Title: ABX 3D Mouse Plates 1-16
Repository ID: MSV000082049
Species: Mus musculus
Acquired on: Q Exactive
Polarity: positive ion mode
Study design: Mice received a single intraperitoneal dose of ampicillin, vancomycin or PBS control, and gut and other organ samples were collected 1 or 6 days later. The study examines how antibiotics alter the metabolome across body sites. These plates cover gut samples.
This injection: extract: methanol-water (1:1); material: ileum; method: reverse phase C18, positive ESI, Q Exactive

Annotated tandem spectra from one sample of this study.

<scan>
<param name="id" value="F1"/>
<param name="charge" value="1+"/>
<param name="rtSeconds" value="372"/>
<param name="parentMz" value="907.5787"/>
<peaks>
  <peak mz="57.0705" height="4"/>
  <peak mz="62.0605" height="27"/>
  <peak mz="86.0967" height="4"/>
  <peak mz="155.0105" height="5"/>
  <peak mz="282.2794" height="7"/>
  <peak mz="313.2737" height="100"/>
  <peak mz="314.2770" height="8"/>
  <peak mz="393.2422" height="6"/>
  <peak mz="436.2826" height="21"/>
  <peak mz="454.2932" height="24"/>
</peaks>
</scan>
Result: Fragment formulas: 454.2932 C21H45NO7P+, 313.2737 C19H37O3+, 62.0605 C2H8NO+. The ion is C42H89N2O14P2+. Class: Glycerophospholipids.

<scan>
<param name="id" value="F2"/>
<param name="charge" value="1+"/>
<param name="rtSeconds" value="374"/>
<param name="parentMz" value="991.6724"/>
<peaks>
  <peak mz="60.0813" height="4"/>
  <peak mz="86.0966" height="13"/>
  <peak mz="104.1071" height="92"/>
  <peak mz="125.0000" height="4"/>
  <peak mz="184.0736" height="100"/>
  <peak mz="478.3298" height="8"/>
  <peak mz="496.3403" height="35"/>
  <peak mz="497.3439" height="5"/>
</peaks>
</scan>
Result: Main product ions: 184.0736 C5H15NO4P+, 104.1071 C5H14NO+. The ion is C48H101N2O14P2+.

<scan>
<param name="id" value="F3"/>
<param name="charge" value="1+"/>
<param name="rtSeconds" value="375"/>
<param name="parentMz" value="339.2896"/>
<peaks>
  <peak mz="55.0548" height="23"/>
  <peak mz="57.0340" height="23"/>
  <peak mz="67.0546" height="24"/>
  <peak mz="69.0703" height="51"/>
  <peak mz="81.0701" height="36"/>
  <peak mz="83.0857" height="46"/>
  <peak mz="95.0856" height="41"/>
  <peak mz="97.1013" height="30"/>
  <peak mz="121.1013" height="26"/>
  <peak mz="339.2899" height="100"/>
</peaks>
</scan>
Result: Fragments: 83.0857 C6H11+, 69.0703 C5H9+. The ion is C21H39O3+.

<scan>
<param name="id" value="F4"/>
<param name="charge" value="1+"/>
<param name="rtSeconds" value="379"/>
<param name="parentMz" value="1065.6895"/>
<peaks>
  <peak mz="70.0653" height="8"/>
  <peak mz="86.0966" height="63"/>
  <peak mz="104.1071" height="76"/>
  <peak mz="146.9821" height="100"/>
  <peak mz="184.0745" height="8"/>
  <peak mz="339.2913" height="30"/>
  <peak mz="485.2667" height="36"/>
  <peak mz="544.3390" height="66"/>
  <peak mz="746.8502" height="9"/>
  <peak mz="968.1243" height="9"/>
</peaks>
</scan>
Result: Fragment formulas: 146.9821 C2H5NaO4P+, 104.1071 C5H14NO+, 86.0966 C5H12N+. The ion is C52H104N2NaO14P2+.

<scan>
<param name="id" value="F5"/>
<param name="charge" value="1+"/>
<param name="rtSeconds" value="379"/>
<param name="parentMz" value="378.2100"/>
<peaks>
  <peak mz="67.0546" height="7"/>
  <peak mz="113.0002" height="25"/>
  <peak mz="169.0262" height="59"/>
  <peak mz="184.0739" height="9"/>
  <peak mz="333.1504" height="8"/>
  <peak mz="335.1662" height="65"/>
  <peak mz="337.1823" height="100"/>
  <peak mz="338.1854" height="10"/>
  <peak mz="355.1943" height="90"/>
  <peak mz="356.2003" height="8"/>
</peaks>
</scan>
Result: No confident match or formula.

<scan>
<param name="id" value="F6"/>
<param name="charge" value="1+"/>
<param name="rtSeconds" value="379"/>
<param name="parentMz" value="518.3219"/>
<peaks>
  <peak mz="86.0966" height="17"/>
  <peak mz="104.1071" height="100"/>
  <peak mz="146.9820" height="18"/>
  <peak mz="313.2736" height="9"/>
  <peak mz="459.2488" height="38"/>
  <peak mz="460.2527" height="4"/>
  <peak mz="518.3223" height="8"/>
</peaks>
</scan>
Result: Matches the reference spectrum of LPC 16:0: C24H50NO7P, ion [M+Na]+. Branching and the place of the chain on the backbone are not determined.

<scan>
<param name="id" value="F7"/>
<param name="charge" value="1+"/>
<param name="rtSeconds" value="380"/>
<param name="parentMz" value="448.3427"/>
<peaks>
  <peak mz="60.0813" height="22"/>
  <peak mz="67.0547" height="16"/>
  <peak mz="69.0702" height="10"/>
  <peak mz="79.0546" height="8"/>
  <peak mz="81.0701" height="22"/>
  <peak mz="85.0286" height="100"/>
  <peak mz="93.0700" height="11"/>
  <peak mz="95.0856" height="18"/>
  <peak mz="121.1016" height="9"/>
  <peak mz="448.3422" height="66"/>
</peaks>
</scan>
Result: Diagnostic: 85.0286 acylcarnitine marker, 60.0813 protonated trimethylamine. Lipid CAR 20:4 (C27H45NO4, [M+H]+), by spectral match.

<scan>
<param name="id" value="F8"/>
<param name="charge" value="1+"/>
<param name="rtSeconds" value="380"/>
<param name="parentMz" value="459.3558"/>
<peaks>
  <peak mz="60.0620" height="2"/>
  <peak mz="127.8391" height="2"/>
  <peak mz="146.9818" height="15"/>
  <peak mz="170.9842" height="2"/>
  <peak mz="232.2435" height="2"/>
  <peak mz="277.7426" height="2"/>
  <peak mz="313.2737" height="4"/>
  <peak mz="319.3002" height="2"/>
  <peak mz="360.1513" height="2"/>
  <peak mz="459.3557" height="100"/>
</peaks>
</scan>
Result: No annotation.

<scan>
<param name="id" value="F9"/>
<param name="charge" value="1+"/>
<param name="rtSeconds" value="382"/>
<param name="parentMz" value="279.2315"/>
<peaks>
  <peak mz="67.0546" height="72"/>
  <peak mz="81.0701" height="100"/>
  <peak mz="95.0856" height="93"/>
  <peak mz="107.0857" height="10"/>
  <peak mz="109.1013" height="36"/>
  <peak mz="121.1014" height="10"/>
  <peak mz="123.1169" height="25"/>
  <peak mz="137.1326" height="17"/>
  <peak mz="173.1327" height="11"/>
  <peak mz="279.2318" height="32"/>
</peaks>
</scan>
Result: Fragments: 137.1326 C10H17+, 123.1169 C9H15+, 109.1013 C8H13+, 95.0856 C7H11+, 81.0701 C6H9+, 67.0546 C5H7+. The ion is C18H31O2+. Class: Fatty Acyls.

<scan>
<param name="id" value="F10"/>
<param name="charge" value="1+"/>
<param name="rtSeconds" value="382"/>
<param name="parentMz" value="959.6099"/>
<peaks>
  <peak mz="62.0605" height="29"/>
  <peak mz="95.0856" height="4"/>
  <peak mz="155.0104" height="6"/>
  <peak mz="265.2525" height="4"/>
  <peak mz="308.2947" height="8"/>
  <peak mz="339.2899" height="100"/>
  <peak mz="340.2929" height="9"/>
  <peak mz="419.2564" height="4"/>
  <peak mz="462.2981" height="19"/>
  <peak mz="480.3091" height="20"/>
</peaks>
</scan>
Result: Peaks explained: 462.2981 C23H45NO6P+, 339.2899 C21H39O3+, 62.0605 C2H8NO+. The ion is C46H93N2O14P2+.

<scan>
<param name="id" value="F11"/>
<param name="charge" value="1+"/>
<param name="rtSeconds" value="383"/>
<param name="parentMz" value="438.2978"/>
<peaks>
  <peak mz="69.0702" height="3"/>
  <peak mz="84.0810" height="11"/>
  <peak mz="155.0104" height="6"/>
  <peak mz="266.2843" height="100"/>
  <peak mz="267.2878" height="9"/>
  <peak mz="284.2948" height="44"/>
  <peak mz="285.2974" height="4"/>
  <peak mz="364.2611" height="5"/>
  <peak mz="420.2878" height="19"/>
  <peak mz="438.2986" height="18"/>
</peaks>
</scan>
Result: Neutral losses: H2O (water) to 420.2878. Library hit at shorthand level: LPE O-16:1 | C21H44NO6P | [M+H]+.

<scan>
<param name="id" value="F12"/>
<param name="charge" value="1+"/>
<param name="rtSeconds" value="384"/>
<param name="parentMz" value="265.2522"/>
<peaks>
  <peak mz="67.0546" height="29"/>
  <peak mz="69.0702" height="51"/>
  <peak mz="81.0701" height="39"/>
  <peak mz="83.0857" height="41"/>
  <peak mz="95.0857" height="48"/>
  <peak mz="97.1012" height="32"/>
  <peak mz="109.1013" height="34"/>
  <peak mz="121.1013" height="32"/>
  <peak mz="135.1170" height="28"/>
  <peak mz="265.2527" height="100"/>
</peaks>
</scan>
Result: Main product ions: 95.0857 C7H11+, 83.0857 C6H11+, 69.0702 C5H9+. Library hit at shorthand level: FA 18:1 | C18H34O2 | [M+H-H2O]+.

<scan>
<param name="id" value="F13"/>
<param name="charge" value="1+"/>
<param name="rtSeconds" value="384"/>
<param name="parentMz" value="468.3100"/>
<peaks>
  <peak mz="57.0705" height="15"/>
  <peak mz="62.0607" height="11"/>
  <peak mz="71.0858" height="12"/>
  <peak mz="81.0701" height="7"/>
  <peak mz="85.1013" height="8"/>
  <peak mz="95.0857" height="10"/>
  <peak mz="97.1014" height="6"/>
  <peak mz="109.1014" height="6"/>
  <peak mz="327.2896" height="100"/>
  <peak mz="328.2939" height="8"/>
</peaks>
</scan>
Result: Main product ions: 327.2896 C20H39O3+, 71.0858 C5H11+, 62.0607 C2H8NO+, 57.0705 C4H9+. Fragments are those of a lysophosphatidylethanolamine. Mass fits LPE 17:0, C22H46NO7P, as [M+H]+.

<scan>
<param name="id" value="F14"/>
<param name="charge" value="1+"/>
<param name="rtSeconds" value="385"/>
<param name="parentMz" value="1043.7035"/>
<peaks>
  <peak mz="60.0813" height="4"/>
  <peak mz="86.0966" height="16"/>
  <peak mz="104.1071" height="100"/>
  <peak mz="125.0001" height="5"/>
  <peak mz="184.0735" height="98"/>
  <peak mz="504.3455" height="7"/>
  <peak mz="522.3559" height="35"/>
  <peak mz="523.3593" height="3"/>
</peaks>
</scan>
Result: Peaks explained: 184.0735 C5H15NO4P+, 104.1071 C5H14NO+, 86.0966 C5H12N+. The ion is C52H105N2O14P2+.

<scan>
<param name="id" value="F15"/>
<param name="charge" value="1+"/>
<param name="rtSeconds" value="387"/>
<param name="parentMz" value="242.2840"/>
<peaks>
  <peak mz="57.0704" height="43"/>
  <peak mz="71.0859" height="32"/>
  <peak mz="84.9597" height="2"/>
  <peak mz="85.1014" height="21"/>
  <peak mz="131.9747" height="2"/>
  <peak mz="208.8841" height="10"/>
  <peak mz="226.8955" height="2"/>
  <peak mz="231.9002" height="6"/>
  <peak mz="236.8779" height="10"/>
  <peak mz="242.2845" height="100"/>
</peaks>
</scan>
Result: Assigned ions: 71.0859 C5H11+, 57.0704 C4H9+. The ion is C16H36N+.

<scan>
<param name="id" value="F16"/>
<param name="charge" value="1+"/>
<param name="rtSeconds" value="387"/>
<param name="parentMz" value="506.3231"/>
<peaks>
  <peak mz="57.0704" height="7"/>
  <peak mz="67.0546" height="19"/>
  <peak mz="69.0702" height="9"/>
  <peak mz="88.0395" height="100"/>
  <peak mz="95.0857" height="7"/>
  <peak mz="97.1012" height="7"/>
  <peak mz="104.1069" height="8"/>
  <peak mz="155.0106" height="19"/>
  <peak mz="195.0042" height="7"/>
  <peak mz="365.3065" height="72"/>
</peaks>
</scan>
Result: Main product ions: 365.3065 C23H41O3+, 155.0106 C3H8O5P+, 88.0395 C3H6NO2+, 67.0546 C5H7+. Level 3: LPE 20:2 | C25H48NO7P | [M+H]+.

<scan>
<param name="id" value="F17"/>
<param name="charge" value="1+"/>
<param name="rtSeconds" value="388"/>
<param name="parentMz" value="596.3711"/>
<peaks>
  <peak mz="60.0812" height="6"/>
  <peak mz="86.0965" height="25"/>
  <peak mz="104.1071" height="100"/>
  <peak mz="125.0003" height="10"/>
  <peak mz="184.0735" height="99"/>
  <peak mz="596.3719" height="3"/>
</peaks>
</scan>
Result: Fragment formulas: 184.0735 C5H15NO4P+, 104.1071 C5H14NO+. lysophosphatidylcholine; LPC 24:6; C32H54NO7P; [M+H]+.

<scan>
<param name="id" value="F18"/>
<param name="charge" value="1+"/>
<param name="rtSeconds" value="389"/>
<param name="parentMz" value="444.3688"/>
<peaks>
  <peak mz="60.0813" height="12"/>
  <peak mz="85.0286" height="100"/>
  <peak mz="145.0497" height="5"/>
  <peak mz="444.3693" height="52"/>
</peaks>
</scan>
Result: Fragment formulas: 85.0286 C4H5O2+, 60.0813 C3H10N+. Fragments are those of a acylcarnitine. Mass fits CAR 18:0;O, C25H49NO5, as [M+H]+.

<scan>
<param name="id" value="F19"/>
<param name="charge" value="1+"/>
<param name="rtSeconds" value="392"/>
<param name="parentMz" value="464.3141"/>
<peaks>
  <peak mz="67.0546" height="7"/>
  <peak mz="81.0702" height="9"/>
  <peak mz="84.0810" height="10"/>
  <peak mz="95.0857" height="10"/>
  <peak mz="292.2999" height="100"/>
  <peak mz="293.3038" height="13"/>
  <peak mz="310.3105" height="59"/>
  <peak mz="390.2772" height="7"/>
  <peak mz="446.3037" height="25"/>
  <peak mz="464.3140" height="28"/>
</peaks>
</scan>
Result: Fragments: 446.3037 C23H45NO5P+, 310.3105 C20H40NO+, 292.2999 C20H38N+, 84.0810 C5H10N+. C23H47NO6P+; most likely C23H46NO6P as [M+H]+. No structure assigned.
Ranked candidates for C23H46NO6P [M+H]+: CCCCCC=CCC=CCCCCCCCCNCCOP(=O)(O)OCC(O)CO (in silico), p=0.13; not listed, p=0.87

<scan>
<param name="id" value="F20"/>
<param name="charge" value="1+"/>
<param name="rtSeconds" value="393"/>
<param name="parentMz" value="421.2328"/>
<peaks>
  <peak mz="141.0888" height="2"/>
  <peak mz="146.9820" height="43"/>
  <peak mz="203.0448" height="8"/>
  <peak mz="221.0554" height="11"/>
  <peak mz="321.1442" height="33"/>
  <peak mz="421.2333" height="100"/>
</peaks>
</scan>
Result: Fragments: 321.1442 C12H27NaO6P+, 146.9820 C2H5NaO4P+. C18H39NaO7P+; most likely C18H39O7P as [M+Na]+. No structure assigned.
Ranked candidates for C18H39O7P [M+Na]+: Tri(butoxyethyl)phosphate, CCCCOCCOP(=O)(OCCOCCCC)OCCOCCCC, p=0.17; not listed, p=0.83
